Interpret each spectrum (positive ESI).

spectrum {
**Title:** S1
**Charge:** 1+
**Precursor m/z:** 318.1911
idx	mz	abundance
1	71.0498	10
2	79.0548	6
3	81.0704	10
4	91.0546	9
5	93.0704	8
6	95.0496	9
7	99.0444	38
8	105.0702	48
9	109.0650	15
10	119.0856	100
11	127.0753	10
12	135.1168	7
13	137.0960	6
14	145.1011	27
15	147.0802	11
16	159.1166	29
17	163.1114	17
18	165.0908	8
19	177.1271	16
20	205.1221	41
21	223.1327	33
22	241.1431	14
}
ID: C15H28NO6+; most likely C15H24O6 as [M+NH4]+. No structure assigned. Energy setting: 27.5.
Peaks:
  71.0498 C4H7O+
  79.0548 C6H7+
  81.0704 C6H9+
  91.0546 C7H7+
  93.0704 C7H9+
  95.0496 C6H7O+
  99.0444 C5H7O2+
  105.0702 C8H9+
  109.0650 C7H9O+
  119.0856 C9H11+ (C6H17NO6 lost)
  127.0753 C7H11O2+ (C8H17NO4 lost)
  135.1168 C10H15+ (C5H13NO6 lost)
  137.0960 C9H13O+ (C6H15NO5 lost)
  145.1011 C11H13+ (C4H15NO6 lost)
  147.0802 C10H11O+ (C5H17NO5 lost)
  159.1166 C12H15+ (C3H13NO6 lost)
  163.1114 C11H15O+ (C4H13NO5 lost)
  165.0908 C10H13O2+ (C5H15NO4 lost)
  177.1271 C12H17O+ (C3H11NO5 lost)
  205.1221 C13H17O2+ (C2H11NO4 lost)
  223.1327 C13H19O3+ (C2H9NO3 lost)
  241.1431 C13H21O4+ (C2H7NO2 lost)

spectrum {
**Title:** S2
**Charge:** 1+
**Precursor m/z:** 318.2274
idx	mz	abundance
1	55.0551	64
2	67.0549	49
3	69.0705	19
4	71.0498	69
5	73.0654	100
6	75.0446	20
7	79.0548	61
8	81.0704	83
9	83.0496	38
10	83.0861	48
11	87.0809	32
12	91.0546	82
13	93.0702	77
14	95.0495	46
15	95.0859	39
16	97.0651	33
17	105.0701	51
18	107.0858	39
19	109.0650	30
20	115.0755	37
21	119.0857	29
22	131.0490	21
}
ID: C16H32NO5+; most likely C16H28O5 as [M+NH4]+. No structure assigned. Energy setting: 27.5.
Peaks:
  55.0551 C4H7+
  67.0549 C5H7+
  69.0705 C5H9+
  71.0498 C4H7O+
  73.0654 C4H9O+
  75.0446 C3H7O2+
  79.0548 C6H7+
  81.0704 C6H9+
  83.0496 C5H7O+
  83.0861 C6H11+
  87.0809 C5H11O+
  91.0546 C7H7+
  93.0702 C7H9+
  95.0495 C6H7O+
  95.0859 C7H11+
  97.0651 C6H9O+
  105.0701 C8H9+
  107.0858 C8H11+
  109.0650 C7H9O+
  115.0755 C6H11O2+
  119.0857 C9H11+ (C7H21NO5 lost)
  131.0490 C9H7O+ (C7H25NO4 lost)

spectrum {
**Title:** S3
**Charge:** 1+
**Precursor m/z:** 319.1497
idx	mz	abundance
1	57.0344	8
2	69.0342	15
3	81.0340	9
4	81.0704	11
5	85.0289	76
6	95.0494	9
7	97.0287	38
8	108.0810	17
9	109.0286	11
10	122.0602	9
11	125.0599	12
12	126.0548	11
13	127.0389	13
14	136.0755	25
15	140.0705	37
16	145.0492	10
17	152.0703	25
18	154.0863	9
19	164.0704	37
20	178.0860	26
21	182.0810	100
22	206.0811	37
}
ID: C13H23N2O7+; most likely C13H19NO7 as [M+NH4]+. No structure assigned. Energy setting: 27.5.
Possible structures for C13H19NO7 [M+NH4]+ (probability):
  CCC1=C(C)C(=O)N(C2OC(CO)C(O)C(O)C2O)C1=O (0.41)
  not listed (0.59)
Peaks:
  57.0344 C3H5O+
  69.0342 C4H5O+
  81.0340 C5H5O+
  81.0704 C6H9+
  85.0289 C4H5O2+
  95.0494 C6H7O+
  97.0287 C5H5O2+
  108.0810 C7H10N+
  109.0286 C6H5O2+
  122.0602 C7H8NO+ (C6H15NO6 lost)
  125.0599 C7H9O2+ (C6H14N2O5 lost)
  126.0548 C6H8NO2+ (C7H15NO5 lost)
  127.0389 C6H7O3+ (C7H16N2O4 lost)
  136.0755 C8H10NO+ (C5H13NO6 lost)
  140.0705 C7H10NO2+ (C6H13NO5 lost)
  145.0492 C6H9O4+ (C7H14N2O3 lost)
  152.0703 C8H10NO2+ (C5H13NO5 lost)
  154.0863 C8H12NO2+ (C5H11NO5 lost)
  164.0704 C9H10NO2+ (C4H13NO5 lost)
  178.0860 C10H12NO2+ (C3H11NO5 lost)
  182.0810 C9H12NO3+ (C4H11NO4 lost)
  206.0811 C11H12NO3+ (C2H11NO4 lost)

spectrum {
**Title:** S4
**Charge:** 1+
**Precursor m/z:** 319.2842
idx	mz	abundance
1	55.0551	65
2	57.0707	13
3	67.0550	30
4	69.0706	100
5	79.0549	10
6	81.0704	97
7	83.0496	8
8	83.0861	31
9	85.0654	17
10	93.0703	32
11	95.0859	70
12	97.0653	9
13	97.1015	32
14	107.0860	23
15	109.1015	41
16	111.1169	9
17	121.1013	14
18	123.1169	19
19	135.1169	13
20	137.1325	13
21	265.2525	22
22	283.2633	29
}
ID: C18H39O4+; most likely C18H38O4 as [M+H]+. No structure assigned. Energy setting: 27.5.
Peaks:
  55.0551 C4H7+
  57.0707 C4H9+
  67.0550 C5H7+
  69.0706 C5H9+
  79.0549 C6H7+
  81.0704 C6H9+
  83.0496 C5H7O+
  83.0861 C6H11+
  85.0654 C5H9O+
  93.0703 C7H9+
  95.0859 C7H11+
  97.0653 C6H9O+
  97.1015 C7H13+
  107.0860 C8H11+
  109.1015 C8H13+
  111.1169 C8H15+
  121.1013 C9H13+ (C9H26O4 lost)
  123.1169 C9H15+ (C9H24O4 lost)
  135.1169 C10H15+ (C8H24O4 lost)
  137.1325 C10H17+ (C8H22O4 lost)
  265.2525 C18H33O+ (3 H2O lost)
  283.2633 C18H35O2+ (2 H2O lost)

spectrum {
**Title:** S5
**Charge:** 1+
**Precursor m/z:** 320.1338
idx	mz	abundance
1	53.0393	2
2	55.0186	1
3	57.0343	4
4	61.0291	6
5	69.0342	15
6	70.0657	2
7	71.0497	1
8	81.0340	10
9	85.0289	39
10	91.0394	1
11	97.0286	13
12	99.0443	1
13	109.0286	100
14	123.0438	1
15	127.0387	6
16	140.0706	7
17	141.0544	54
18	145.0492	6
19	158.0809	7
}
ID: C13H22NO8+; most likely C13H18O8 as [M+NH4]+. No structure assigned. Energy setting: 27.5.
Possible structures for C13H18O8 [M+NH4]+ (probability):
  COc1ccc(O)c(OC2OC(CO)C(O)C(O)C2O)c1 (0.06)
  Methoxybenzenediol + O-Hex, COc1cc(O)ccc1OC1OC(CO)C(O)C(O)C1O (0.04)
  not listed (0.90)
Peaks:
  61.0291 C2H5O2+
  69.0342 C4H5O+
  81.0340 C5H5O+
  85.0289 C4H5O2+
  97.0286 C5H5O2+
  109.0286 C6H5O2+
  127.0387 C6H7O3+ (C7H15NO5 lost)
  141.0544 C7H9O3+ (C6H13NO5 lost)
  145.0492 C6H9O4+ (C7H13NO4 lost)
  158.0809 C7H12NO3+ (C6H10O5 lost)

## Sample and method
Organism listed for the study: Illicium henryi
Acquired on: Q Exactive
Dataset: Reference metabolome of Illicium henryi, several tissues, redundant spectra removed
